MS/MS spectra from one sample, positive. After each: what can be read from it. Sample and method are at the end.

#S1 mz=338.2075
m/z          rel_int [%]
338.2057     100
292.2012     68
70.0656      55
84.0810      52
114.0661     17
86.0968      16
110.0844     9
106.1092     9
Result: Tentative composition C17H28N3O4+. Confidence 0.76. RT = 138 s.
Annotated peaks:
70.0656 = C4H8N+
84.0810 = C5H10N+
86.0968 = C5H12N+
114.0661 = C4H8N3O+
292.2012 = C16H26N3O2+ (CH2O2 lost)
338.2057 = C17H28N3O4+ (precursor)

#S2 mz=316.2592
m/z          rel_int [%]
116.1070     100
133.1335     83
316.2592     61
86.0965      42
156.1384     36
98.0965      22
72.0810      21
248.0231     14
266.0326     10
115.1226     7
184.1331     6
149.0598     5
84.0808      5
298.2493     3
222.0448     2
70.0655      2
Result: Likely formula C16H33N3O3 ([M+H]+, ion C16H34N3O3+). Likely class: Carboxylic acids and derivatives. Confidence 0.85. RT = 139 s.
Annotated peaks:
72.0810 = C4H10N+
84.0808 = C5H10N+
86.0965 = C5H12N+
98.0965 = C6H12N+
115.1226 = C6H15N2+
116.1070 = C6H14NO+
133.1335 = C6H17N2O+ (C10H17NO2 lost)
149.0598 = C9H9O2+ (C7H25N3O lost)
156.1384 = C9H18NO+ (C7H16N2O2 lost)
184.1331 = C10H18NO2+ (C6H16N2O lost)
316.2592 = C16H34N3O3+ (precursor)

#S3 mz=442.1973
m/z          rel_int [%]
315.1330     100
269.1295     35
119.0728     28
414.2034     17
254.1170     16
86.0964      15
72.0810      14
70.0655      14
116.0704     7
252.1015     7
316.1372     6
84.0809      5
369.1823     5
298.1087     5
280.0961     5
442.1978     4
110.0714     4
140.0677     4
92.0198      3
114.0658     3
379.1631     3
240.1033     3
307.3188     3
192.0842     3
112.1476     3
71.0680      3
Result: Likely formula C23H27N3O6 ([M+H]+, ion C23H28N3O6+). Likely class: Carboxylic acids and derivatives. Confidence 0.97. RT = 139 s.
Structure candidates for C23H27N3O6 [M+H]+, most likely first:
CC(C)C1NC(=O)C(N)Cc2ccc(O)c(c2)Oc2ccc(cc2)CC(C(=O)O)NC1=O (in silico), p=0.17
something else, p=0.83
Annotated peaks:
70.0655 = C4H8N+
72.0810 = C4H10N+
84.0809 = C5H10N+
86.0964 = C5H12N+
116.0704 = C5H10NO2+
119.0728 = C8H9N+•
252.1015 = C16H14NO2+ (C7H14N2O4 lost)
254.1170 = C16H16NO2+ (C7H12N2O4 lost)
269.1295 = C16H17N2O2+ (C7H11NO4 lost)
280.0961 = C17H14NO3+ (C6H14N2O3 lost)
298.1087 = C17H16NO4+ (C6H12N2O2 lost)
315.1330 = C17H19N2O4+ (C6H9NO2 lost)
369.1823 = C21H25N2O4+ (C2H3NO2 lost)
414.2034 = C22H28N3O5+ (CO lost)
442.1978 = C23H28N3O6+ (precursor)

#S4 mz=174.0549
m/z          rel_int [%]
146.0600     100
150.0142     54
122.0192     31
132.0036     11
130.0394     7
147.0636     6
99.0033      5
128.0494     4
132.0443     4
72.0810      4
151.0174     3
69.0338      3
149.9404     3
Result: Likely formula C10H7NO2 ([M+H]+, ion C10H8NO2+). Confidence 0.95. RT = 143 s.
Structure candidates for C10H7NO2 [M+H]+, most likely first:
2-quinolinecarboxylic acid, O=C(O)c1ccc2ccccc2n1, p=0.37
something else, p=0.63
Annotated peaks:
128.0494 = C9H6N+ (CH2O2 lost)
132.0443 = C8H6NO+ (C2H2O lost)
146.0600 = C9H8NO+ (CO lost)

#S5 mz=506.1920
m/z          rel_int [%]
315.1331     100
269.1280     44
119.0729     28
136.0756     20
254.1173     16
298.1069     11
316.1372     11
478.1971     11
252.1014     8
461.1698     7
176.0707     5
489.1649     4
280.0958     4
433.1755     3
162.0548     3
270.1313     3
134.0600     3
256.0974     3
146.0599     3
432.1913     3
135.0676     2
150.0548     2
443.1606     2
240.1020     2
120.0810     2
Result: Likely formula C27H27N3O7 ([M+H]+, ion C27H28N3O7+). Likely class: Carboxylic acids and derivatives. Confidence 0.99. RT = 149 s.
Structure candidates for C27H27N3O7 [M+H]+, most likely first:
NC1Cc2ccc(O)c(c2)Oc2ccc(cc2)CC(C(=O)O)NC(=O)C(Cc2ccc(O)cc2)NC1=O (in silico), p=0.14
NC1Cc2ccc(cc2)Oc2cc(ccc2O)CC(C(=O)O)N=C(O)C(Cc2ccc(O)cc2)N=C1O (in silico), p=0.03
something else, p=0.83
Annotated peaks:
119.0729 = C8H9N+•
136.0756 = C8H10NO+
176.0707 = C10H10NO2+
252.1014 = C16H14NO2+
254.1173 = C16H16NO2+
269.1280 = C16H17N2O2+
298.1069 = C17H16NO4+
315.1331 = C17H19N2O4+ (C10H9NO3 lost)
461.1698 = C26H25N2O6+ (CH3NO lost)
478.1971 = C26H28N3O6+ (CO lost)
489.1649 = C27H25N2O7+ (NH3 lost)

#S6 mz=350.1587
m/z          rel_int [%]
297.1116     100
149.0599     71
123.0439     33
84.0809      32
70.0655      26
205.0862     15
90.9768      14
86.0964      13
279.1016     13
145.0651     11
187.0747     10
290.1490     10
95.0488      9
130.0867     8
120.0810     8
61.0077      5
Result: Composition C18H24NO6+; not identified further. Confidence 0.96. RT = 162 s.
Annotated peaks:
95.0488 = C6H7O+
123.0439 = C7H7O2+
145.0651 = C10H9O+
149.0599 = C9H9O2+
187.0747 = C12H11O2+ (C6H13NO4 lost)
205.0862 = C12H13O3+ (C6H11NO3 lost)
279.1016 = C18H15O3+ (H9NO3 lost)
297.1116 = C18H17O4+ (2 H2O + NH3 lost)

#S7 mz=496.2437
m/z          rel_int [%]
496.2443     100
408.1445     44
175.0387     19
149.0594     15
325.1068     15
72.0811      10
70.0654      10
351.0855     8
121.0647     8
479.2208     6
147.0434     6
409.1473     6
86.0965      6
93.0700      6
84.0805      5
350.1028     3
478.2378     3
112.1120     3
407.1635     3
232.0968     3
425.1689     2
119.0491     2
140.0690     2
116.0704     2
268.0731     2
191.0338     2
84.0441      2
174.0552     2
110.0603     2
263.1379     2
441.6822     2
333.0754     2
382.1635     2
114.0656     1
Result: Likely formula C27H33N3O6 ([M+H]+, ion C27H34N3O6+). Confidence 0.97. RT = 179 s.
Structure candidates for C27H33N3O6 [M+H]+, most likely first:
COc1ccc2cc1Oc1cc(cc(OC)c1O)C=CC(=O)NCCCCNCCCNC(=O)C=C2, p=0.07
COc1cc2ccc1Oc1cc(cc(OC)c1O)C=CC(=O)NCCCCNCCCNC(=O)C=C2 (in silico), p=0.05
COc1c2ccc(c1OC)Oc1cc(ccc1O)C=CC(=O)NCCCNCCCCNC(=O)C=C2, p=0.04
something else, p=0.84
Annotated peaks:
70.0654 = C4H8N+
72.0811 = C4H10N+
84.0441 = C4H6NO+
84.0805 = C5H10N+
86.0965 = C5H12N+
93.0700 = C7H9+
112.1120 = C7H14N+
116.0704 = C5H10NO2+
119.0491 = C8H7O+
121.0647 = C8H9O+
147.0434 = C9H7O2+
149.0594 = C9H9O2+
174.0552 = C10H8NO2+
175.0387 = C10H7O3+
191.0338 = C10H7O4+
232.0968 = C13H14NO3+
325.1068 = C19H17O5+ (C8H17N3O lost)
350.1028 = C20H16NO5+ (C7H18N2O lost)
351.0855 = C20H15O6+ (C7H19N3 lost)
408.1445 = C23H22NO6+ (C4H12N2 lost)
425.1689 = C23H25N2O6+ (C4H9N lost)
496.2443 = C27H34N3O6+ (precursor)

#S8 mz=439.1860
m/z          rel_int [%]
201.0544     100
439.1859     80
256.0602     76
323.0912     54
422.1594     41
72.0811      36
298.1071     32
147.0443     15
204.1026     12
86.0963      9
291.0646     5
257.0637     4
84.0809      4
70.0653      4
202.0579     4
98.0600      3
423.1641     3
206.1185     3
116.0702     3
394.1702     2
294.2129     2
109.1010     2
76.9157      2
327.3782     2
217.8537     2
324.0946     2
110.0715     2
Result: Tentative composition C24H27N2O6+. Confidence 0.88. RT = 180 s.
Annotated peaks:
72.0811 = C4H10N+
86.0963 = C5H12N+
147.0443 = C9H7O2+
201.0544 = C12H9O3+
204.1026 = C12H14NO2+
256.0602 = C14H10NO4+ (C10H17NO2 lost)
291.0646 = C18H11O4+ (C6H16N2O2 lost)
298.1071 = C17H16NO4+ (C7H11NO2 lost)
323.0912 = C19H15O5+ (C5H12N2O lost)
422.1594 = C24H24NO6+ (NH3 lost)
439.1859 = C24H27N2O6+ (precursor)

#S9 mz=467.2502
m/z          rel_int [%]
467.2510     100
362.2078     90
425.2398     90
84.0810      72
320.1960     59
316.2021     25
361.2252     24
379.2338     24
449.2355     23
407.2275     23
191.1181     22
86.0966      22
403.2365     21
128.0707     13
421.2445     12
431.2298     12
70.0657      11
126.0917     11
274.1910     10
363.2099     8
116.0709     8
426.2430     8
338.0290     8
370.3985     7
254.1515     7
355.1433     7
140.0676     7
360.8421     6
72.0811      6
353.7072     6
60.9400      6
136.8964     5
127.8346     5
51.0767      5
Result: Likely formula C22H34N4O7 ([M+H]+, ion C22H35N4O7+). Likely class: Carboxylic acids and derivatives. Confidence 0.90. RT = 183 s.
Annotated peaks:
70.0657 = C4H8N+
72.0811 = C4H10N+
84.0810 = C5H10N+
86.0966 = C5H12N+
116.0709 = C5H10NO2+
126.0917 = C7H12NO+
128.0707 = C6H10NO2+
191.1181 = C11H15N2O+
274.1910 = C16H24N3O+ (C6H11NO6 lost)
316.2021 = C18H26N3O2+ (C4H9NO5 lost)
320.1960 = C17H26N3O3+ (C5H9NO4 lost)
361.2252 = C21H31NO4+•
362.2078 = C19H28N3O4+ (C3H7NO3 lost)
379.2338 = C19H31N4O4+ (C3H4O3 lost)
407.2275 = C20H31N4O5+ (C2H4O2 lost)
421.2445 = C21H33N4O5+ (CH2O2 lost)
425.2398 = C20H33N4O6+ (C2H2O lost)
431.2298 = C22H31N4O5+ (2 H2O lost)
467.2510 = C22H35N4O7+ (precursor)

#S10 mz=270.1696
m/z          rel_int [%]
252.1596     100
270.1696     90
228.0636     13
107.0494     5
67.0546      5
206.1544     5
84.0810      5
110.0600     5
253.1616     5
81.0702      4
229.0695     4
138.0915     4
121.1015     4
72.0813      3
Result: Likely formula C14H23NO4 ([M+H]+, ion C14H24NO4+). Confidence 0.85. RT = 190 s.
Annotated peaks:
67.0546 = C5H7+
81.0702 = C6H9+ (C8H15NO4 lost)
84.0810 = C5H10N+ (C9H14O4 lost)
107.0494 = C7H7O+ (C7H17NO3 lost)
110.0600 = C6H8NO+ (C8H16O3 lost)
206.1544 = C13H20NO+ (CH2O2 + H2O lost)
252.1596 = C14H22NO3+ (H2O lost)
270.1696 = C14H24NO4+ (precursor)

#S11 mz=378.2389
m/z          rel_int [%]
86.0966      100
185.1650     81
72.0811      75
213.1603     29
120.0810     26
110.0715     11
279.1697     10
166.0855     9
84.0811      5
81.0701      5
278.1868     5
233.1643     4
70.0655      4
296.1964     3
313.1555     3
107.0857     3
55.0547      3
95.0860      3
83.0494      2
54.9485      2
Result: Likely formula C20H31N3O4 ([M+H]+, ion C20H32N3O4+). Likely class: Polypeptides. Confidence 0.98. RT = 190 s.
Structure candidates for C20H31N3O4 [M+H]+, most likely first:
Ile-Val-Phe, CCC(C)C(N)C(=O)NC(C(=O)NC(Cc1ccccc1)C(=O)O)C(C)C, p=0.44
Leu-Val-Phe, CC(C)CC(N)C(=O)NC(C(=O)NC(Cc1ccccc1)C(=O)O)C(C)C, p=0.04
Val-Ile-Phe, CCC(C)C(NC(=O)C(N)C(C)C)C(=O)NC(Cc1ccccc1)C(=O)O, p=0.03
something else, p=0.49
Annotated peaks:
70.0655 = C4H8N+
72.0811 = C4H10N+
81.0701 = C6H9+
84.0811 = C5H10N+
86.0966 = C5H12N+
110.0715 = C5H8N3+
120.0810 = C8H10N+
166.0855 = C9H12NO2+
185.1650 = C10H21N2O+ (C10H11NO3 lost)
213.1603 = C11H21N2O2+ (C9H11NO2 lost)
233.1643 = C14H21N2O+ (C6H11NO3 lost)
278.1868 = C15H24N3O2+ (C5H8O2 lost)
279.1697 = C15H23N2O3+ (C5H9NO lost)

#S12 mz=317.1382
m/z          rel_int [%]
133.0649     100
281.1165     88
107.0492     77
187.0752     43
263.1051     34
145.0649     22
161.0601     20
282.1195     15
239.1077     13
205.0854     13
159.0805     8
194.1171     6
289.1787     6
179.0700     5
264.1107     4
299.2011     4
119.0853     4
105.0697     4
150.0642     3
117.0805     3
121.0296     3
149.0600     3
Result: Likely formula C18H20O5 ([M+H]+, ion C18H21O5+). Confidence 0.98. RT = 198 s.
Annotated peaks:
107.0492 = C7H7O+
133.0649 = C9H9O+ (C9H12O4 lost)
145.0649 = C10H9O+ (C8H12O4 lost)
159.0805 = C11H11O+ (C7H10O4 lost)
161.0601 = C10H9O2+ (C8H12O3 lost)
179.0700 = C10H11O3+ (C8H10O2 lost)
187.0752 = C12H11O2+ (C6H10O3 lost)
205.0854 = C12H13O3+ (C6H8O2 lost)
239.1077 = C16H15O2+ (C2H6O3 lost)
281.1165 = C18H17O3+ (2 H2O lost)

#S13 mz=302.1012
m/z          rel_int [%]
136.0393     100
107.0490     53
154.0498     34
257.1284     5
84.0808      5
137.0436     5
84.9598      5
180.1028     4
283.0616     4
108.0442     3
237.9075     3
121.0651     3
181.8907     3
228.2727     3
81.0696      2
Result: Likely formula C16H15NO5 ([M+H]+, ion C16H16NO5+). Likely class: Benzene and substituted derivatives. Confidence 0.98. RT = 202 s.
Annotated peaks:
84.0808 = C5H10N+
107.0490 = C7H7O+ (C9H9NO4 lost)
136.0393 = C7H6NO2+ (C9H10O3 lost)
154.0498 = C7H8NO3+ (C9H8O2 lost)

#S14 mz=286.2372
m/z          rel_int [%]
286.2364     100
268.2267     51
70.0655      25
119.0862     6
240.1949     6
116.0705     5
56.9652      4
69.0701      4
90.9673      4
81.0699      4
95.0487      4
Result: Composition C16H32NO3+; not identified further. Confidence 0.99. RT = 206 s.
Structure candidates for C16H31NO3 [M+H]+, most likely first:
CC1NC(CCCCCCCCCC(=O)O)CCC1O (in silico), p=0.15
something else, p=0.85
Annotated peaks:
69.0701 = C5H9+
70.0655 = C4H8N+
81.0699 = C6H9+
95.0487 = C6H7O+ (C10H25NO2 lost)
116.0705 = C5H10NO2+ (C11H22O lost)
119.0862 = C9H11+ (C7H21NO3 lost)
240.1949 = C14H26NO2+ (C2H6O lost)
268.2267 = C16H30NO2+ (H2O lost)
286.2364 = C16H32NO3+ (precursor)

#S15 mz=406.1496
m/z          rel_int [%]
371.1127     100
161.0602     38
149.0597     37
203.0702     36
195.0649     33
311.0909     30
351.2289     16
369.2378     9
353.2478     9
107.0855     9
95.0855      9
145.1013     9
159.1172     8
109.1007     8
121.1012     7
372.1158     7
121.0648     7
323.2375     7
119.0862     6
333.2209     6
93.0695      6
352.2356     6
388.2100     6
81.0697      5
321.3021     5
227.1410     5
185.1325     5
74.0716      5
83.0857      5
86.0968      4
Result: Likely formula C20H20O8 ([M+NH4]+, ion C20H24NO8+). Confidence 0.91. RT = 229 s.
Annotated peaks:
81.0697 = C6H9+
83.0857 = C6H11+
93.0695 = C7H9+
95.0855 = C7H11+
107.0855 = C8H11+
109.1007 = C8H13+
119.0862 = C9H11+
121.0648 = C8H9O+
121.1012 = C9H13+
145.1013 = C11H13+
149.0597 = C9H9O2+
159.1172 = C12H15+
161.0602 = C10H9O2+
185.1325 = C14H17+
195.0649 = C10H11O4+
203.0702 = C12H11O3+
311.0909 = C18H15O5+ (C2H9NO3 lost)
371.1127 = C20H19O7+ (H2O + NH3 lost)

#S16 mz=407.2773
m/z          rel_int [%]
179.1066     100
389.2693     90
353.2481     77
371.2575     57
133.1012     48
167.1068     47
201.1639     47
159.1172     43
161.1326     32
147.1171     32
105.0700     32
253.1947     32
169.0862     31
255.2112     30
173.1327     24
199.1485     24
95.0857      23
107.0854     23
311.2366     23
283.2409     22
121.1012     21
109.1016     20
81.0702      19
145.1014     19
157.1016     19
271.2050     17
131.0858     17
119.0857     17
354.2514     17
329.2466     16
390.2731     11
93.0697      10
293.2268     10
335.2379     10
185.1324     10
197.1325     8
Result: Tentative composition C24H39O5+. Likely class: Steroids and steroid derivatives. Confidence 0.84. RT = 234 s.
Annotated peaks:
81.0702 = C6H9+
93.0697 = C7H9+
95.0857 = C7H11+
105.0700 = C8H9+
107.0854 = C8H11+
109.1016 = C8H13+
119.0857 = C9H11+
121.1012 = C9H13+
131.0858 = C10H11+
133.1012 = C10H13+
145.1014 = C11H13+
147.1171 = C11H15+
157.1016 = C12H13+
159.1172 = C12H15+
161.1326 = C12H17+
167.1068 = C10H15O2+
169.0862 = C9H13O3+
173.1327 = C13H17+
179.1066 = C11H15O2+
185.1324 = C14H17+
197.1325 = C15H17+
199.1485 = C15H19+
201.1639 = C15H21+
255.2112 = C19H27+ (C5H12O5 lost)
271.2050 = C19H27O+ (C5H12O4 lost)
283.2409 = C21H31+ (C3H8O5 lost)
293.2268 = C22H29+ (C2H10O5 lost)
311.2366 = C22H31O+ (C2H8O4 lost)
329.2466 = C22H33O2+ (C2H6O3 lost)
335.2379 = C24H31O+ (H8O4 lost)
353.2481 = C24H33O2+ (3 H2O lost)
371.2575 = C24H35O3+ (2 H2O lost)
389.2693 = C24H37O4+ (H2O lost)

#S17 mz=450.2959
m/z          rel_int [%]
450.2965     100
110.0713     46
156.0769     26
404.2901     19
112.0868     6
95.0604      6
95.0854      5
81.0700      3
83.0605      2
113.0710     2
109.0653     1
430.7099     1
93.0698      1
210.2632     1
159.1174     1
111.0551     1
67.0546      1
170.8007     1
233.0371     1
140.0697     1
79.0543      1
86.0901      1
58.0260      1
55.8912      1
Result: Likely formula C24H39N3O5 ([M+H]+, ion C24H40N3O5+). Likely class: Carboxylic acids and derivatives. Confidence 0.76. RT = 235 s.
Annotated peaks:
81.0700 = C6H9+
95.0604 = C5H7N2+
95.0854 = C7H11+
110.0713 = C5H8N3+
112.0868 = C5H10N3+
156.0769 = C6H10N3O2+
404.2901 = C23H38N3O3+ (CH2O2 lost)
450.2965 = C24H40N3O5+ (precursor)

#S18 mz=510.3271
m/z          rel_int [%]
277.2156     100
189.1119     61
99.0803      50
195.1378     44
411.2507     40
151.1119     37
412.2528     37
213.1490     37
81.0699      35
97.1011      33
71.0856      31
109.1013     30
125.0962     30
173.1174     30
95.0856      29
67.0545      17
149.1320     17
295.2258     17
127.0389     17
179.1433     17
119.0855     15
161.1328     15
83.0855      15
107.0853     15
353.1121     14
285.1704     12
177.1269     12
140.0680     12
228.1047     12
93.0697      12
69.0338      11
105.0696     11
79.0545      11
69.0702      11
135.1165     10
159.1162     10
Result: Composition C24H48NO10+; not identified further. Confidence 0.90. RT = 245 s.
Annotated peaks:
67.0545 = C5H7+
69.0338 = C4H5O+
69.0702 = C5H9+
71.0856 = C5H11+
79.0545 = C6H7+
81.0699 = C6H9+
83.0855 = C6H11+
93.0697 = C7H9+
95.0856 = C7H11+
97.1011 = C7H13+
99.0803 = C6H11O+
105.0696 = C8H9+
107.0853 = C8H11+
109.1013 = C8H13+
119.0855 = C9H11+
125.0962 = C8H13O+
127.0389 = C6H7O3+
135.1165 = C10H15+
149.1320 = C11H17+
151.1119 = C10H15O+
159.1162 = C12H15+
161.1328 = C12H17+
173.1174 = C9H17O3+
177.1269 = C12H17O+
179.1433 = C12H19O+
189.1119 = C9H17O4+
195.1378 = C12H19O2+
213.1490 = C12H21O3+
277.2156 = C18H29O2+
412.2528 = C18H38NO9+ (C6H10O lost)

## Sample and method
Species: Mus musculus
Mass spectrometer: Q Exactive
Preparation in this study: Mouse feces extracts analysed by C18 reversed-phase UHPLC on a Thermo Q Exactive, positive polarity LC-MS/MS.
Medium: normal chow diet
Material: feces
Genotype: Fpr1 knockout
Project: SEED - Fpr1
Keywords: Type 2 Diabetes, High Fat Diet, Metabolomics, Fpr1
